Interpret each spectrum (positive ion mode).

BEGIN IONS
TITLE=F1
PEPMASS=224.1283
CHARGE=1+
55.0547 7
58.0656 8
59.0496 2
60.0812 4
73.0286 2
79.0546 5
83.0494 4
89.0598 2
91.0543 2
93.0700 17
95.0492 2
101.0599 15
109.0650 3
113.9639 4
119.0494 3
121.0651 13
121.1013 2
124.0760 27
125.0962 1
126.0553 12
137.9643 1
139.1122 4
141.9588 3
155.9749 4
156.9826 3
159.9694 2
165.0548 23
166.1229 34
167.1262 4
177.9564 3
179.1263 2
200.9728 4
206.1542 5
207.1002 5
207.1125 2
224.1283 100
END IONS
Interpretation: Ion formula C12H18NO3+; adduct and structure open. Estimated probability 0.99. Eluted at 1.2 min.

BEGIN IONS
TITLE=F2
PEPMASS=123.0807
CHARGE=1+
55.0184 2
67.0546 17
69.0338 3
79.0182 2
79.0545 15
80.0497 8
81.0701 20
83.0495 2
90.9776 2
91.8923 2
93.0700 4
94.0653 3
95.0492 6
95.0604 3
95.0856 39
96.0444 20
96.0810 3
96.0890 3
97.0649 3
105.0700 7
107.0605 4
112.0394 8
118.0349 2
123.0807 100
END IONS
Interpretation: Fragments: 95.0856 C7H11+, 81.0701 C6H9+, 79.0545 C6H7+, 67.0546 C5H7+. Ion formula C8H11O+; adduct and structure open. Estimated probability 0.99. Eluted at 1.2 min.

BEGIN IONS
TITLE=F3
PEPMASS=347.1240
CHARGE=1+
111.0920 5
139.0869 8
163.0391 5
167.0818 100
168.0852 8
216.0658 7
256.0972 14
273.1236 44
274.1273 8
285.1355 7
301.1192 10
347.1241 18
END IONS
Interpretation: Fragment formulas: 273.1236 C15H17N2O3+, 167.0818 C8H11N2O2+. Ion C17H19N2O6+, likely [M+H]+ of C17H18N2O6; structure open. Estimated probability 0.96. Eluted at 1.2 min.

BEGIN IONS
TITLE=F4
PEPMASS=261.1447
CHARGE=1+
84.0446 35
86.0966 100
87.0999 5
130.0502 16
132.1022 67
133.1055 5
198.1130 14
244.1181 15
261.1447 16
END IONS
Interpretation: Putatively gamma-Glutamylleucine (C11H20N2O5, [M+H]+): CC(C)CC(N=C(O)CCC(N)C(=O)O)C(=O)O Isomers are not excluded. (Carboxylic acids and derivatives). Eluted at 1.2 min.

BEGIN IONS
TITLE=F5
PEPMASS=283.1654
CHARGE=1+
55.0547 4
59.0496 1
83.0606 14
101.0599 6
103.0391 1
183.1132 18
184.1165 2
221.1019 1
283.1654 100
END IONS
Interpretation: Fragments: 183.1132 C9H15N2O2+, 83.0606 C4H7N2+. Ion formula probably C14H23N2O4+. Estimated probability 0.62. Eluted at 1.2 min.
Structure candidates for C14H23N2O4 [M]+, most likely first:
  0.16 Cc1n(CCCCC(=O)O)cc[n+]1CCCCC(=O)O (in silico)
  0.84 none of these

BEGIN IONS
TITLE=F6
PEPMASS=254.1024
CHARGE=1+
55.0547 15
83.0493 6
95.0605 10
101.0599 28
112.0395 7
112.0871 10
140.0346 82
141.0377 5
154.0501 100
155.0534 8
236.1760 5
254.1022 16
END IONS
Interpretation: Ion formula C12H16NO5+; adduct and structure open. Likely class: Pyridines and derivatives. Estimated probability 0.99. Eluted at 1.3 min.

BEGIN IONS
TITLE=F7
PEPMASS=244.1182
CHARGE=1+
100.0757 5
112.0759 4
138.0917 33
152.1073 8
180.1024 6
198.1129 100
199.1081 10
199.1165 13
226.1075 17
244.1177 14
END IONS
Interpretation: Assigned ions: 226.1075 C11H16NO4+, 198.1129 C10H16NO3+, 180.1024 C10H14NO2+, 152.1073 C9H14NO+, 138.0917 C8H12NO+, 100.0757 C5H10NO+. Ion C11H18NO5+, likely [M+H]+ of C11H17NO5; structure open. Likely class: Carboxylic acids and derivatives. Estimated probability 0.95. Eluted at 1.3 min.
Structure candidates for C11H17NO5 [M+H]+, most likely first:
  0.08 O=C(O)CCCC(C(=O)O)N1CCCCC1=O (in silico)
  0.05 CC(C)C(NC(=O)CC=CCC(=O)O)C(=O)O (in silico)
  0.87 none of these

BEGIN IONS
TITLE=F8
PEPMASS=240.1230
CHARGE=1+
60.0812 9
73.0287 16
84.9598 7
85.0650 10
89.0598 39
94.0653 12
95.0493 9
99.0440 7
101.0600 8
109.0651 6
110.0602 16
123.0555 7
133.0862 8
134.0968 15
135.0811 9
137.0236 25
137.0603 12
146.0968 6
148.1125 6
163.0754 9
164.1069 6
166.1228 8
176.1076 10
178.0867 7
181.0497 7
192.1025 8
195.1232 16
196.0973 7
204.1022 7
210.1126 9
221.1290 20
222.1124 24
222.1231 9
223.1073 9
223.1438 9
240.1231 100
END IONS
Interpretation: Ion formula C12H18NO4+; adduct and structure open. Estimated probability 0.95. Eluted at 1.3 min.

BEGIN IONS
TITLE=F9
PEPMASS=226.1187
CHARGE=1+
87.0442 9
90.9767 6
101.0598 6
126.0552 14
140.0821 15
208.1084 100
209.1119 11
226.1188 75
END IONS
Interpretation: Ion C10H16N3O3+, likely [M+H]+ of C10H15N3O3; structure open. Estimated probability 0.98. Eluted at 1.3 min.
Structure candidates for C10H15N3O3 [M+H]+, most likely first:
  0.07 O=C(O)CCCn1nc2n(c1=O)CCCC2
  0.07 4-[(4-methoxy-6-methylpyrimidin-2-yl)amino]butanoic acid, COc1cc(C)nc(NCCCC(=O)O)n1
  0.86 none of these

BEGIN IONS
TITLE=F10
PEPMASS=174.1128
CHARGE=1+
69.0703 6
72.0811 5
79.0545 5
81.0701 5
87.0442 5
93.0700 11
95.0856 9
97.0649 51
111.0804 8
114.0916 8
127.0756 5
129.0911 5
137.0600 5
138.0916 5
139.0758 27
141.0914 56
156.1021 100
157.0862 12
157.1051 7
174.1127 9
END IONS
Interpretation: Ion formula C8H16NO3+; adduct and structure open. Estimated probability 0.94. Eluted at 1.3 min.

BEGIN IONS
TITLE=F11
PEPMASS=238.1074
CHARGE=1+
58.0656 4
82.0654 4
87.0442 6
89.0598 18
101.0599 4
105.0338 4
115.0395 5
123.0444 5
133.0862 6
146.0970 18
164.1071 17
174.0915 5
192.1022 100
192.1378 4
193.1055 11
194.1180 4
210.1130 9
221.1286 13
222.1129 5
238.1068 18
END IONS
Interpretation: Fragment formulas: 192.1022 C11H14NO2+, 164.1071 C10H14NO+, 146.0970 C10H12N+, 89.0598 C4H9O2+. Ion C12H16NO4+, likely [M+H]+ of C12H15NO4; structure open. Estimated probability 0.71. Eluted at 1.3 min.
Structure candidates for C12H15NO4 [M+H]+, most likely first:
  0.05 CC1OC(=O)Cn2c(C=O)ccc2C(O)C1C
  0.05 Cc1ccc(C=O)n1CCCCC(=O)C(=O)O (in silico)
  0.04 CC1OC(=O)C(n2c(C=O)ccc2CO)C1C
  0.86 none of these

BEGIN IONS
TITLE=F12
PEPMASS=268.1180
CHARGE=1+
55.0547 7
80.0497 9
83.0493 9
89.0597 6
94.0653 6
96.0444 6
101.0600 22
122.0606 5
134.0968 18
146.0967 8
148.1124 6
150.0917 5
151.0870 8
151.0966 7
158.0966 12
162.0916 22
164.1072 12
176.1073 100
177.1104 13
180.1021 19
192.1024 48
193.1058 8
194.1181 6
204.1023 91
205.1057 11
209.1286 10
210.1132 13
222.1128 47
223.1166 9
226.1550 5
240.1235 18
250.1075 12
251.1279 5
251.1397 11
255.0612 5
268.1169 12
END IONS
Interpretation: Fragments: 204.1023 C12H14NO2+, 176.1073 C11H14NO+. Ion formula C13H18NO5+; adduct and structure open. Estimated probability 0.99. Eluted at 1.3 min.

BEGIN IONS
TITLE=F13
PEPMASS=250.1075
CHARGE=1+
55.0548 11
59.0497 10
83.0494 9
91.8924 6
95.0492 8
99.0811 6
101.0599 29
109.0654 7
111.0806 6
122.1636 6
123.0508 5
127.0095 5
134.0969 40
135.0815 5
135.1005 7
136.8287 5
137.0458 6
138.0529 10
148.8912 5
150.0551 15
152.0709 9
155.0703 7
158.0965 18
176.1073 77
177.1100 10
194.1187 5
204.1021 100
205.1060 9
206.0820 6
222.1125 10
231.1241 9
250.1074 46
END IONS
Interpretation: Ion formula C13H16NO4+; adduct and structure open. Estimated probability 1.00. Eluted at 1.3 min.

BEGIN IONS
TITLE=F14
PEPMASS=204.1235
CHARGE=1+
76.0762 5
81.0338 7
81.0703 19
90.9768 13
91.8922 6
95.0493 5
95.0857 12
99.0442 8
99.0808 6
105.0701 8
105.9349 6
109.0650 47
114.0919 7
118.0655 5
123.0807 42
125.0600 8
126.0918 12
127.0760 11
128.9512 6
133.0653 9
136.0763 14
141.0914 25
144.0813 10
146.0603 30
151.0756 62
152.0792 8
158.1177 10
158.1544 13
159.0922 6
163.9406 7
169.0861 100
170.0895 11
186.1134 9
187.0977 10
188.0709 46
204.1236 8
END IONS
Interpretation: Ion formula C9H18NO4+; adduct and structure open. Estimated probability 1.00. Eluted at 1.4 min.

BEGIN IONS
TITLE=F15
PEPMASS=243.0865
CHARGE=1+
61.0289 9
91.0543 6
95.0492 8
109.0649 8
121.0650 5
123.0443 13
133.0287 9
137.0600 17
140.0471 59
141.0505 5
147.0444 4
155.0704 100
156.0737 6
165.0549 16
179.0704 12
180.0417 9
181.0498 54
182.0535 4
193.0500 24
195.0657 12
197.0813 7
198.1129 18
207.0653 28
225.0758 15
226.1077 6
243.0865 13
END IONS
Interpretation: Ion C11H15O6+, likely [M+H]+ of C11H14O6; structure open. Likely class: Organooxygen compounds. Estimated probability 0.97. Eluted at 1.4 min.
Structure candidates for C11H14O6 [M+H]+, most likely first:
  0.48 2,3-dihydroxy-1-(4-hydroxy-3,5-dimethoxyphenyl)propan-1-one, COc1cc(C(=O)C(O)CO)cc(OC)c1O
  0.04 methyl 2-hydroxy-2-(4-hydroxy-3,5-dimethoxyphenyl)acetate, COC(=O)C(O)c1cc(OC)c(O)c(OC)c1
  0.48 none of these

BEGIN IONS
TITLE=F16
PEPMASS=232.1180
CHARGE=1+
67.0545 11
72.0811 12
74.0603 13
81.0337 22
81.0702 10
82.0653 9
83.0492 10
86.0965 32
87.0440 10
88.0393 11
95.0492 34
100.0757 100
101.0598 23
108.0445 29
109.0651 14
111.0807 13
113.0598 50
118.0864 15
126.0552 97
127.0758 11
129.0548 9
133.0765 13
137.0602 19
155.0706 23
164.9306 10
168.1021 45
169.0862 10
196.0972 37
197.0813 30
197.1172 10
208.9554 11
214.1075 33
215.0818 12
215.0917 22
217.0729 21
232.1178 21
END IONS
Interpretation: Ion formula C10H18NO5+; adduct and structure open. Estimated probability 0.99. Eluted at 1.4 min.

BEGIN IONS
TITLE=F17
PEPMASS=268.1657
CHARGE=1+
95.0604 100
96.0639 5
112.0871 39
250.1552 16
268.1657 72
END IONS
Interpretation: Ion C13H22N3O3+, likely [M+H]+ of C13H21N3O3; structure open. Likely class: Fatty Acyls. Estimated probability 0.99. Eluted at 1.4 min.
Structure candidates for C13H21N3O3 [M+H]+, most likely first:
  0.18 O=C(O)CCCCCCC(=O)NCCc1cnc[nH]1 (in silico)
  0.82 none of these

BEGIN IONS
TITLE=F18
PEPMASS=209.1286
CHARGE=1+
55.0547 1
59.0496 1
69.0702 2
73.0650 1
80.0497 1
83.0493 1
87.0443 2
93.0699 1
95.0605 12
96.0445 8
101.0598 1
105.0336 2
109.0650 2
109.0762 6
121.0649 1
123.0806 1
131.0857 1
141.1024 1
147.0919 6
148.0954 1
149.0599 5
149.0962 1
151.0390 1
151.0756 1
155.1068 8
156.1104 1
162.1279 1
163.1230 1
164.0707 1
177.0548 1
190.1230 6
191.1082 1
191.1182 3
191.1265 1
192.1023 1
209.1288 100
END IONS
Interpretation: Ion formula C11H17N2O2+; adduct and structure open. Estimated probability 0.94. Eluted at 1.4 min.

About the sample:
Organism or sample type: Homo sapiens
MS platform: Q Exactive
Study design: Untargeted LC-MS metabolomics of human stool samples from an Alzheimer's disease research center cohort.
Material: stool
Title: U19 Stanford ADRC Samples
